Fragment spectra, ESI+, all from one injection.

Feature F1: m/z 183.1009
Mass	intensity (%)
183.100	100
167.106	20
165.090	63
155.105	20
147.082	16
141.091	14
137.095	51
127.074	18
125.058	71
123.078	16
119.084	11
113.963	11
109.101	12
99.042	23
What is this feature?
Ion C10H15O3+, likely [M+H]+ of C10H14O3; structure open. Eluted at 117 s.
Annotated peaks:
m/z 99.042 C5H7O2+ (C5H8O lost)
m/z 109.101 C8H13+ (C2H2O3 lost)
m/z 119.084 C9H11+ (CH2O2 + H2O lost)
m/z 123.078 C8H11O+ (C2H4O2 lost)
m/z 125.058 C7H9O2+ (C3H6O lost)
m/z 127.074 C7H11O2+ (C3H4O lost)
m/z 137.095 C9H13O+ (CH2O2 lost)
m/z 141.091 C8H13O2+ (C2H2O lost)
m/z 155.105 C9H15O2+ (CO lost)
m/z 165.090 C10H13O2+ (H2O lost)
m/z 183.100 C10H15O3+ (precursor)

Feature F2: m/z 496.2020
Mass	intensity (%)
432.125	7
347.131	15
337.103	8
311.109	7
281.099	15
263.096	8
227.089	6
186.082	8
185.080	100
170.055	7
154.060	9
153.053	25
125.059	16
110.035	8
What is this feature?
Ion C20H34NO13+, likely [M+NH4]+ of C20H30O13; structure open. Eluted at 131 s.
Annotated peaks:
m/z 125.059 C7H9O2+
m/z 153.053 C8H9O3+
m/z 185.080 C9H13O4+
m/z 227.089 C11H15O5+
m/z 347.131 C15H23O9+ (C5H11NO4 lost)

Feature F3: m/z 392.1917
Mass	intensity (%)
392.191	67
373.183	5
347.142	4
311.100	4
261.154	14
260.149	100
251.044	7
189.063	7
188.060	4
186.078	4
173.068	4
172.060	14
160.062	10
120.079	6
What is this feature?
Ion C18H26N5O5+, likely [M+H]+ of C18H25N5O5; structure open. Class: Purine nucleosides. Eluted at 170 s.
Annotated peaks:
m/z 120.079 C8H10N+
m/z 260.149 C13H18N5O+ (C5H8O4 lost)
m/z 392.191 C18H26N5O5+ (precursor)
Candidates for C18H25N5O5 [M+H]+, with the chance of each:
CCCCCC(O)c1cnc2c3ncn(C4OC(CO)C(O)C4O)c3ncn12 (in silico) (19%)
CCCCCC(O)C#Cc1nc(N)c2ncn(C3OC(CO)C(O)C3O)c2n1 (12%)
something else (69%)

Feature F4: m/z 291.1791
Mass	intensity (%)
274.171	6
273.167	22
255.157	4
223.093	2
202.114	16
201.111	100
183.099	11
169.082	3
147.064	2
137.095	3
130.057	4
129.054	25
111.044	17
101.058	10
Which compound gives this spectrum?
Ion C14H27O6+, likely [M+H]+ of C14H26O6; structure open. Class: Fatty Acyls. Eluted at 205 s.
Annotated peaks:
m/z 101.058 C5H9O2+ (C9H18O4 lost)
m/z 111.044 C6H7O2+ (C8H20O4 lost)
m/z 129.054 C6H9O3+ (C8H18O3 lost)
m/z 201.111 C10H17O4+ (C4H10O2 lost)
m/z 255.157 C14H23O4+ (2 H2O lost)
m/z 273.167 C14H25O5+ (H2O lost)
Candidates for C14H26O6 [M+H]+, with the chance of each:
bis(2-hydroxybutyl) hexanedioate, CCC(O)COC(=O)CCCCC(=O)OCC(O)CC (9%)
bis(3-hydroxybutyl) hexanedioate, CC(O)CCOC(=O)CCCCC(=O)OCCC(C)O (8%)
bis(3-hydroxy-2-methylpropyl) hexanedioate, CC(CO)COC(=O)CCCCC(=O)OCC(C)CO (3%)
something else (80%)

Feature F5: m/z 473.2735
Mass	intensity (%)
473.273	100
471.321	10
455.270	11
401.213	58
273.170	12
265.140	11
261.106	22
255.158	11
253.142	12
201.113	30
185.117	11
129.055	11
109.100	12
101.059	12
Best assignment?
Ion formula C24H41O9+; adduct and structure open. This ion alone may not settle the call. Eluted at 280 s.
Annotated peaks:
m/z 101.059 C5H9O2+
m/z 109.100 C8H13+
m/z 129.055 C6H9O3+
m/z 185.117 C10H17O3+
m/z 253.142 C14H21O4+
m/z 255.158 C14H23O4+
m/z 265.140 C15H21O4+
m/z 273.170 C14H25O5+
m/z 401.213 C20H33O8+ (C4H8O lost)
m/z 473.273 C24H41O9+ (precursor)

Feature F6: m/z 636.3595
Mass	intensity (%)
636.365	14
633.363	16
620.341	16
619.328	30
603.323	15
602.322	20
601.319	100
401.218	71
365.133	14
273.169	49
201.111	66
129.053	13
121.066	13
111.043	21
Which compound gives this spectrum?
Ion C30H54NO13+, likely [M+NH4]+ of C30H50O13; structure open. Eluted at 308 s.
Annotated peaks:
m/z 111.043 C6H7O2+
m/z 121.066 C8H9O+
m/z 129.053 C6H9O3+
m/z 201.111 C10H17O4+
m/z 273.169 C14H25O5+
m/z 401.218 C20H33O8+
m/z 601.319 C30H49O12+ (H2O + NH3 lost)
m/z 619.328 C30H51O13+ (NH3 lost)
Candidates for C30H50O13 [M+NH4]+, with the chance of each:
O=C(O)CCCCC(=O)OCCCCOC(=O)CCCCC(=O)OCCCCOC(=O)CCCCC(=O)OCCCCO (in silico) (10%)
something else (90%)

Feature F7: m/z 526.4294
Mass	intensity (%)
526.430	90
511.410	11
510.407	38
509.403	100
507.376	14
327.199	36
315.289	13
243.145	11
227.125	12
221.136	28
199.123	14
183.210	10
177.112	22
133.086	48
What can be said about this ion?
Ion C27H60NO8+, likely [M+NH4]+ of C27H56O8; structure open. Class: Organooxygen compounds. Eluted at 396 s.
Annotated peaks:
m/z 183.210 C13H27+
m/z 227.125 C12H19O4+
m/z 327.199 C14H31O8+ (C13H29N lost)
m/z 509.403 C27H57O8+ (NH3 lost)
m/z 526.430 C27H60NO8+ (precursor)
Candidates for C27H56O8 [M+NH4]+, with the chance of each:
CC(C)CCCCCCCCCCOCCOCCOCCOCCOCCOCCOCCO (15%)
CCCCCCCCCCCCCOCCOCCOCCOCCOCCOCCOCCO (13%)
something else (72%)

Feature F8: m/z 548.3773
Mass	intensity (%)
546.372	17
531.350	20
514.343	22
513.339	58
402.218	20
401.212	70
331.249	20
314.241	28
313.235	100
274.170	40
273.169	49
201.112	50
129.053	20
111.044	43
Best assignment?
Ion C28H54NO9+, likely [M+NH4]+ of C28H50O9; structure open. Class: Fatty Acyls. Eluted at 412 s.
Annotated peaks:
m/z 111.044 C6H7O2+
m/z 129.053 C6H9O3+
m/z 201.112 C10H17O4+
m/z 273.169 C14H25O5+
m/z 313.235 C18H33O4+
m/z 331.249 C18H35O5+
m/z 513.339 C28H49O8+ (H2O + NH3 lost)
m/z 531.350 C28H51O9+ (NH3 lost)

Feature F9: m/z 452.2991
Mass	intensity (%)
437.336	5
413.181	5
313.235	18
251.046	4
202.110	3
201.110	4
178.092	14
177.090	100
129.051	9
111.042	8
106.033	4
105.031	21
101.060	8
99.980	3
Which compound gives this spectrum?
Ion C25H42NO6+, likely [M+NH4]+ of C25H38O6; structure open. Class: Benzene and substituted derivatives. Eluted at 457 s.
Annotated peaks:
m/z 101.060 C5H9O2+
m/z 105.031 C7H5O+
m/z 111.042 C6H7O2+
m/z 177.090 C11H13O2+
m/z 201.110 C10H17O4+
m/z 313.235 C18H33O4+ (C7H9NO2 lost)

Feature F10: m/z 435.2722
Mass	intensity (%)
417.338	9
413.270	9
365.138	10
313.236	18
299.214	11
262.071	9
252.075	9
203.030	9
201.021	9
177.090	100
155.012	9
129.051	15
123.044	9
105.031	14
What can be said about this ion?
Ion formula C25H39O6+; adduct and structure open. This ion alone may not settle the call. Eluted at 457 s.
Annotated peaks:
m/z 105.031 C7H5O+
m/z 123.044 C7H7O2+
m/z 177.090 C11H13O2+
m/z 313.236 C18H33O4+ (C7H6O2 lost)

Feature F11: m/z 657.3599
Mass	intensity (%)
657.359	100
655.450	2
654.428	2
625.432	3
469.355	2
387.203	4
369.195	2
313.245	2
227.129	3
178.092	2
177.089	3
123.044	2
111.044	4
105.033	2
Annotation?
Ion C35H54NaO10+, likely [M+Na]+ of C35H54O10; structure open. Class: Benzene and substituted derivatives. This ion alone may not settle the call. Eluted at 480 s.
Annotated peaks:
m/z 105.033 C7H5O+
m/z 111.044 C6H7O2+
m/z 123.044 C7H7O2+
m/z 227.129 C12H19O4+
m/z 313.245 C20H34NaO+
m/z 387.203 C19H31O8+
m/z 469.355 C27H49O6+ (C8H5NaO4 lost)
m/z 657.359 C35H54NaO10+ (precursor)

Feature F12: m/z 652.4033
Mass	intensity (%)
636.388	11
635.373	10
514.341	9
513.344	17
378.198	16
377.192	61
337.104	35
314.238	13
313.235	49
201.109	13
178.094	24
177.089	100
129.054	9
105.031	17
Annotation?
Ion C35H58NO10+, likely [M+NH4]+ of C35H54O10; structure open. Class: Benzene and substituted derivatives. Eluted at 480 s.
Annotated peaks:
m/z 105.031 C7H5O+
m/z 129.054 C6H9O3+
m/z 177.089 C11H13O2+
m/z 201.109 C10H17O4+
m/z 313.235 C18H33O4+
m/z 337.104 C20H17O5+
m/z 377.192 C21H29O6+
m/z 513.344 C28H49O8+ (C7H9NO2 lost)
m/z 635.373 C35H55O10+ (NH3 lost)

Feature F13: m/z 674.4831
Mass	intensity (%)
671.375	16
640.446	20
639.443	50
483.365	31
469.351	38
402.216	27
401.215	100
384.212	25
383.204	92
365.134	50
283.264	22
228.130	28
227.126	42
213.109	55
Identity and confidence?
Ion formula C36H68NO10+; adduct and structure open. Class: Glycerolipids. Eluted at 487 s.
Annotated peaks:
m/z 213.109 C11H17O4+
m/z 227.126 C12H19O4+
m/z 283.264 C18H35O2+
m/z 401.215 C20H33O8+
m/z 469.351 C27H49O6+
m/z 483.365 C28H51O6+ (C8H17NO4 lost)
m/z 639.443 C36H63O9+ (H2O + NH3 lost)

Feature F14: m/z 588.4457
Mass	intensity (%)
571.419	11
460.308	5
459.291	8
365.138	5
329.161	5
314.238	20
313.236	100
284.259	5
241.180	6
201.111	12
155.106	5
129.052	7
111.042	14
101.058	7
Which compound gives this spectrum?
Ion C32H62NO8+, likely [M+NH4]+ of C32H58O8; structure open. Class: Fatty Acyls. Eluted at 523 s.
Annotated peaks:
m/z 101.058 C5H9O2+
m/z 111.042 C6H7O2+
m/z 129.052 C6H9O3+
m/z 155.106 C9H15O2+
m/z 201.111 C10H17O4+
m/z 241.180 C14H25O3+
m/z 284.259 C17H34NO2+
m/z 313.236 C18H33O4+
m/z 459.291 C24H43O8+ (C8H19N lost)
m/z 571.419 C32H59O8+ (NH3 lost)

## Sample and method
Sample origin: Homo sapiens
Acquired on: maXis
Material: skin swab
Data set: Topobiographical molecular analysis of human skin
